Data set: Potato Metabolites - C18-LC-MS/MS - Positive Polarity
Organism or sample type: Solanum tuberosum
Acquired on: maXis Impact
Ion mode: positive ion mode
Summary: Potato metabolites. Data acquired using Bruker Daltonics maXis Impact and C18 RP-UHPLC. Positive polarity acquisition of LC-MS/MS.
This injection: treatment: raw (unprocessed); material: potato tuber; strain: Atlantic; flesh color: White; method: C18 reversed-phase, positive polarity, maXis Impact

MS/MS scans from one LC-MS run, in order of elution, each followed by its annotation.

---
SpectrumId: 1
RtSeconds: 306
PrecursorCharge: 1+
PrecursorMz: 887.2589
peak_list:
  86.061: 4
  131.048: 7
  166.063: 4
  172.072: 4
  190.061: 3
  197.132: 4  # C15H17+
  202.079: 5
  271.060: 100  # C15H11O5+
  271.113: 7  # C20H15O+
  272.064: 7
  280.135: 4
  433.118: 8  # C14H25O15+
  444.225: 4
  467.113: 4
  582.313: 5
  656.281: 4
  725.206: 14  # C36H37O16+
  726.215: 7
  727.198: 4
  765.873: 5
  838.408: 3
  841.930: 3
  866.472: 4
  882.481: 11
  883.484: 45
  884.486: 39
  885.493: 14
  887.251: 5  # precursor
The ion is C42H47O21+.
Candidates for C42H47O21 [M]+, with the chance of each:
Pelargonidin 3-(4'''-p-coumarylrutinoside)-5-glucoside, CC1OC(OCC2OC(Oc3cc4c(OC5OC(CO)C(O)C(O)C5O)cc(O)cc4[o+]c3-c3ccc(O)cc3)C(O)C(O)C2O)C(O)C(O)C1OC(=O)C=Cc1ccc(O)cc1 30%
CC1OC(OCC2OC(Oc3cc4c(OC5OC(O)C(O)C(O)C5CO)cc(O)cc4[o+]c3-c3ccc(O)cc3)C(O)C(O)C2O)C(O)C(O)C1OC(=O)C=Cc1ccc(O)cc1 8%
not listed 62%

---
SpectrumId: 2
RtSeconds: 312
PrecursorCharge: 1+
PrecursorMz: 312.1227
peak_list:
  89.038: 6  # C7H5+
  91.058: 8
  92.065: 6
  103.087: 5
  105.081: 8
  107.086: 7  # C8H11+
  117.034: 69  # C8H5O+
  118.034: 5
  118.059: 6
  120.083: 5
  129.049: 6
  144.085: 6
  145.028: 100  # C9H5O2+
  145.057: 6
  146.031: 19
  149.060: 18  # C9H9O2+
  150.061: 6
  150.979: 6
  162.041: 7
  163.020: 5
  169.064: 8  # C12H9O+
  177.054: 69  # C10H9O3+
  178.057: 17
  182.034: 6
  215.039: 7
  224.089: 6
  265.052: 6
  266.027: 5
The ion is C18H18NO4+. Class: Cinnamic acids and derivatives.

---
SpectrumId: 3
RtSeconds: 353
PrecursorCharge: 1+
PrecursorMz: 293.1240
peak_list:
  85.029: 65  # C4H5O2+
  95.048: 12
  97.031: 12
  97.066: 14  # C6H9O+
  99.045: 21  # C5H7O2+
  109.027: 25
  111.044: 100  # C6H7O2+
  113.023: 17  # C5H5O3+
  113.059: 21  # C6H9O2+
  119.085: 10  # C9H11+
  121.063: 18
  123.043: 13  # C7H7O2+
  125.059: 47  # C7H9O2+
  127.040: 27  # C6H7O3+
  129.055: 47  # C6H9O3+
  135.047: 11
  137.059: 15  # C8H9O2+
  139.039: 16  # C7H7O3+
  147.065: 14  # C6H11O4+
  151.036: 13
  153.055: 56  # C8H9O3+
  171.066: 39  # C8H11O4+
  175.077: 16
  179.069: 16  # C10H11O3+
  183.068: 15
  201.075: 11  # C9H13O5+ (C3H8O3 lost)
  213.077: 11  # C10H13O5+ (C2H8O3 lost)
  239.095: 12
The ion is C12H21O8+.

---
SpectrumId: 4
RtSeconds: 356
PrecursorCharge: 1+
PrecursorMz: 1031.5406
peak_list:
  85.029: 18  # C4H5O2+
  109.065: 11  # C7H9O+
  111.043: 14  # C6H7O2+
  115.075: 12  # C6H11O2+
  127.038: 21
  129.054: 77  # C6H9O3+
  147.065: 70  # C6H11O4+
  147.115: 14
  163.060: 25  # C6H11O5+
  167.107: 22  # C10H15O2+
  239.089: 16
  253.195: 100  # C19H25+
  254.198: 27
  271.206: 72  # C19H27O+
  272.210: 17
  273.097: 13  # C12H17O7+
  275.112: 16  # C12H19O7+
  293.122: 20  # C12H21O8+
  309.116: 14  # C12H21O9+
  397.309: 18  # C27H41O2+
  415.321: 47  # C27H43O3+
  416.325: 16
  725.376: 23
  726.376: 14
  869.484: 75  # C45H73O16+
  870.495: 28  # C45H74O16+•
  871.492: 12  # C41H75O19+
  1031.539: 56  # precursor
The ion is C51H83O21+. Class: Steroids and steroid derivatives.

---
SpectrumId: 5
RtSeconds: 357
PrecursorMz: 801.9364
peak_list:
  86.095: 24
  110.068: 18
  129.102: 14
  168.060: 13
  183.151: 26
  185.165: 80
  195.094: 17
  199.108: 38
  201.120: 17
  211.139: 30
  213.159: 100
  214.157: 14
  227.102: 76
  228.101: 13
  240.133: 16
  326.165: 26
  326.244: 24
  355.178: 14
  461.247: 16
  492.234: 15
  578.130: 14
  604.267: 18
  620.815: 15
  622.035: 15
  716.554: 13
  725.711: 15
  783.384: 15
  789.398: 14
Not annotated.

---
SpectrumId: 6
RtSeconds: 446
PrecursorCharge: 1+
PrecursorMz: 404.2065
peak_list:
  91.055: 4
  93.069: 19  # C7H9+
  94.074: 4
  98.978: 4
  99.045: 5  # C5H7O2+
  105.071: 100  # C8H9+
  106.073: 9
  111.044: 7  # C6H7O2+
  112.030: 3
  117.963: 5
  119.049: 9  # C8H7O+
  121.065: 59  # C8H9O+
  122.068: 7
  124.987: 8
  128.987: 3
  129.053: 13
  138.022: 4
  143.084: 4
  144.026: 3
  147.068: 5
  153.031: 5
  166.038: 9
  171.056: 3
  175.044: 3
  185.010: 6
  226.071: 5  # C10H12NO5+
  263.064: 3
  267.121: 6
Ion C22H30NO6+, likely [M+NH4]+ of C22H26O6; structure open.
Candidates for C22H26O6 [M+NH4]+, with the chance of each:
Cc1ccc(C2OC3COC(c4ccc(C)cc4)OC3C(C(O)CO)O2)cc1 47%
Cc1ccc(C2OCC(C(O)C(O)C3COC(c4ccc(C)cc4)O3)O2)cc1 9%
Cc1ccccc1C1OC2COC(c3ccccc3C)OC2C(C(O)CO)O1 4%
Cc1ccc(C2OCC(C3OC(c4ccc(C)cc4)OC3C(O)CO)O2)cc1 3%
not listed 37%
